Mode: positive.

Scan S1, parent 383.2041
249.0984:100[C11H13N4O3+] 267.1090:97[C11H15N4O4+] 221.1035:61[C10H13N4O2+] 110.0714:53[C5H8N3+] 366.1773:36[C16H24N5O5+ loss of NH3] 176.0820:23[C9H10N3O+] 383.2044:16[C16H27N6O5+ precursor] 166.0611:15[C7H8N3O2+] 348.1681:14[C16H22N5O4+ loss of H2O + NH3] 250.0809:14[C9H10N6O3+•] 209.1400:12[C10H17N4O+] 204.0770:10[C10H10N3O2+] 156.0771:10[C6H10N3O2+] 365.1938:10[C16H25N6O4+ loss of H2O]
Identity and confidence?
C16H27N6O5+; most likely C16H26N6O5 as [M+H]+. No structure assigned. Estimated probability 0.99. Observed at 0.3 min.
Candidates for C16H26N6O5 [M+H]+, with the chance of each: CC(C)C(NC(=O)C(Cc1cnc[nH]1)NC(=O)C(N)CCC(=O)O)C(N)=O (in silico), p=0.22; other, p=0.78

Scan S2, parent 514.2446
110.0715:100[C5H8N3+] 398.1494:32[C16H24N5O5S+] 209.1402:18[C10H17N4O+] 237.1353:14[C11H17N4O2+] 254.1607:14 380.1390:8[C16H22N5O4S+] 497.2188:7[C21H33N6O6S+ loss of NH3] 104.0529:7[C4H10NS+] 267.1088:7[C11H15N4O4+] 138.0668:6[C6H8N3O+] 249.0993:6[C11H13N4O3+] 469.2242:6[C20H33N6O5S+ loss of CH3NO] 233.0963:6 156.0767:5[C6H10N3O2+]
Which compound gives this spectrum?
C21H36N7O6S+; most likely C21H35N7O6S as [M+H]+. No structure assigned. Estimated probability 0.99. Observed at 0.4 min.
Candidates for C21H35N7O6S [M+H]+, with the chance of each: CSCCC(N)C(=O)NC(CCC(=O)O)C(=O)NC(Cc1cnc[nH]1)C(=O)NC(C(N)=O)C(C)C (in silico), p=0.18; other, p=0.82

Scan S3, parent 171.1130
171.1130:100[C8H15N2O2+ precursor] 86.0966:79[C5H12N+ loss of C3H3NO2] 148.9771:76 69.0703:39[C5H9+] 97.0649:31[C6H9O+ loss of C2H6N2O] 126.0914:31[C7H12NO+ loss of CH3NO] 130.9665:30 98.0965:28[C6H12N+ loss of C2H3NO2] 114.0915:20[C6H12NO+ loss of C2H3NO] 72.0811:17[C4H10N+ loss of C4H5NO2] 75.0556:17[C2H7N2O+ loss of C6H8O] 125.9610:14 143.1180:11[C7H15N2O+ loss of CO] 107.9505:11
Annotation?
C8H15N2O2+; most likely C8H14N2O2 as [M+H]+. No structure assigned. Estimated probability 0.96. Observed at 0.8 min.
Candidates for C8H14N2O2 [M+H]+, with the chance of each: 3,3-diethylpiperazine-2,5-dione, CCC1(CC)NC(=O)CNC1=O, p=0.33; 5,5-diethyl-1,3-diazinane-4,6-dione, CCC1(CC)C(=O)NCNC1=O, p=0.18; 3,3-diethylpiperazine-2,6-dione, CCC1(CC)NCC(=O)NC1=O, p=0.05; other, p=0.44

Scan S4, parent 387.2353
84.0810:100[C5H10N+] 127.1231:37[C7H15N2+] 387.2356:35[C16H31N6O5+ precursor] 110.0966:33[C7H12N+] 129.1023:30[C6H13N2O+] 155.1180:24[C8H15N2O+] 370.2095:15[C16H28N5O5+ loss of NH3] 101.1076:11[C5H13N2+] 58.0657:11[C3H8N+] 269.1611:10[C12H21N4O3+] 252.1342:9[C12H18N3O3+] 280.1150:9 216.0975:8[C8H14N3O4+] 209.0928:8[C10H13N2O3+]
Annotation?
Best ion formula, uncertain: C16H31N6O5+. Estimated probability 0.64. Observed at 0.4 min.

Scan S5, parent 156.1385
58.0657:100[C3H8N+ loss of C6H10O] 156.1386:24[C9H18NO+ precursor] 101.0711:13 83.0494:9[C5H7O+ loss of C4H11N] 140.1435:5 110.0716:4 98.0966:4 70.0655:3 55.0549:2 59.0691:2
Which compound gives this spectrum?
Ion formula C9H18NO+; adduct and structure open. Likely class: Piperidines. May be an in-source fragment. Estimated probability 1.00. Observed at 0.4 min.

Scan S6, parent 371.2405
371.2408:100[C16H31N6O4+ precursor] 110.0714:97[C5H8N3+] 84.0810:71[C5H10N+] 175.1192:68[C6H15N4O2+] 70.0655:67[C4H8N+] 254.1613:63[C11H20N5O2+] 118.0864:50[C5H12NO2+] 169.1335:32[C9H17N2O+] 195.1131:19[C10H15N2O2+] 354.2154:14[C16H28N5O4+ loss of NH3] 129.1022:10[C6H13N2O+] 355.1985:9 197.1288:9[C10H17N2O2+] 142.0981:9[C6H12N3O+]
Best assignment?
C16H31N6O4+; most likely C16H30N6O4 as [M+H]+. No structure assigned. Estimated probability 0.98. Observed at 0.4 min.
Candidates for C16H30N6O4 [M+H]+, with the chance of each: prolylvalylarginine, CC(C)C(NC(=O)C1CCCN1)C(=O)NC(CCCN=C(N)N)C(=O)O, p=0.14; Pro-Arg-Val, CC(C)C(NC(=O)C(CCCN=C(N)N)NC(=O)C1CCCN1)C(=O)O, p=0.08; other, p=0.78

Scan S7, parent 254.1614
195.1131:100[C10H15N2O2+ loss of CH5N3] 254.1615:95[C11H20N5O2+ precursor] 110.0714:32[C5H8N3+] 194.1290:22[C10H16N3O+ loss of CH4N2O] 209.1401:10[C10H17N4O+ loss of CH3NO] 70.0655:10[C4H8N+] 167.1182:9[C9H15N2O+ loss of C2H5N3O] 237.1351:9[C11H17N4O2+ loss of NH3] 84.9599:8 235.1191:5 125.0711:4[C6H9N2O+] 196.1161:4 164.1183:3 156.0771:3
Annotation?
Ion formula C11H20N5O2+; adduct and structure open. Likely class: Carboxylic acids and derivatives. Estimated probability 0.96. Observed at 0.5 min.

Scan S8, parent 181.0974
181.0974:100[C9H13N2O2+ precursor] 125.0712:41[C6H9N2O+ loss of C3H4O] 153.1028:19[C8H13N2O+ loss of CO] 123.0416:10 176.9812:9 153.0661:5[C7H9N2O2+ loss of C2H4] 70.0653:5[C4H8N+] 59.9173:3
Identity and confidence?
Ion formula C9H13N2O2+; adduct and structure open. Estimated probability 1.00. Observed at 1.8 min.

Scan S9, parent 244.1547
85.0286:100[C4H5O2+] 114.0915:32[C6H12NO+] 185.0809:27[C9H13O4+ loss of C3H9N] 244.1544:18[C12H22NO4+ precursor] 83.0493:12[C5H7O+] 70.0655:6[C4H8N+] 60.0814:4[C3H10N+] 115.0948:4 84.0811:3 101.0596:3 67.0545:3 74.0211:3 177.1050:2 117.8720:2
What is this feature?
Level 3: CAR 5:1 | C12H21NO4 | [M+H]+. Observed at 1.2 min.

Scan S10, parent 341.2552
84.0810:100[C5H10N+] 129.1022:30[C6H13N2O+] 341.2547:27[C17H33N4O3+ precursor] 323.2437:25[C17H31N4O2+ loss of H2O] 197.1644:22[C11H21N2O+] 86.0966:15[C5H12N+] 210.1600:15[C11H20N3O+] 183.1494:14[C10H19N2O+] 313.2597:12[C16H33N4O2+ loss of CO] 101.1075:12[C5H13N2+] 253.9995:10 70.0657:8[C4H8N+] 306.2175:8[C17H28N3O2+ loss of H2O + NH3] 72.0813:6[C4H10N+]
Annotation?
Ion formula C17H33N4O3+; adduct and structure open. Estimated probability 0.99. Observed at 1.5 min.

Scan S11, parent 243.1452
86.0967:100[C5H12N+] 70.0655:85[C4H8N+] 84.0810:36[C5H10N+] 110.0718:33[C5H8N3+] 209.0924:33 129.1025:26[C6H13N2O+] 226.1188:20[C10H16N3O3+ loss of NH3] 147.1130:18[C6H15N2O2+ loss of C4H4N2O] 243.1457:15[C10H19N4O3+ precursor] 139.0867:13[C7H11N2O+] 130.0864:13[C6H12NO2+] 167.0811:12[C8H11N2O2+ loss of C2H8N2O] 69.0704:9[C5H9+] 131.1183:9[C6H15N2O+]
What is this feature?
Best ion formula, uncertain: C10H19N4O3+. Estimated probability 0.77. Observed at 0.4 min.
Candidates for C10H18N4O3 [M+H]+, with the chance of each: NC(=O)CCC(N)C(=O)N1CCCC1C(N)=O (in silico), p=0.04; 2-amino-N-(2-oxoazepan-3-yl)butanediamide, NC(=O)CC(N)C(=O)NC1CCCCNC1=O, p=0.04; CNC(=O)C1CCCN1C(=O)C(N)CC(N)=O (in silico), p=0.04; other, p=0.88

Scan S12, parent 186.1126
186.1127:100[C9H16NO3+ precursor] 140.1071:37[C8H14NO+ loss of CH2O2] 84.9600:15 168.1022:8[C9H14NO2+ loss of H2O] 114.0552:6[C5H8NO2+ loss of C4H8O] 123.9459:6 90.9476:6 55.9352:5 126.0911:5[C7H12NO+ loss of C2H4O2] 71.0495:5[C4H7O+] 181.9515:4 100.0756:4[C5H10NO+ loss of C4H6O2] 114.0917:4[C6H12NO+ loss of C3H4O2] 112.0993:4
Annotation?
C9H16NO3+; most likely C9H15NO3 as [M+H]+. No structure assigned. Estimated probability 0.91. Observed at 0.8 min.

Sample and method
Organism: Pseudomonas psychrophila
Mass spectrometer: Q Exactive
Preparation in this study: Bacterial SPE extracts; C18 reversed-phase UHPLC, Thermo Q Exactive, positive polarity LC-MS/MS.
Run details: method: C18 RP, positive, Q Exactive
Project: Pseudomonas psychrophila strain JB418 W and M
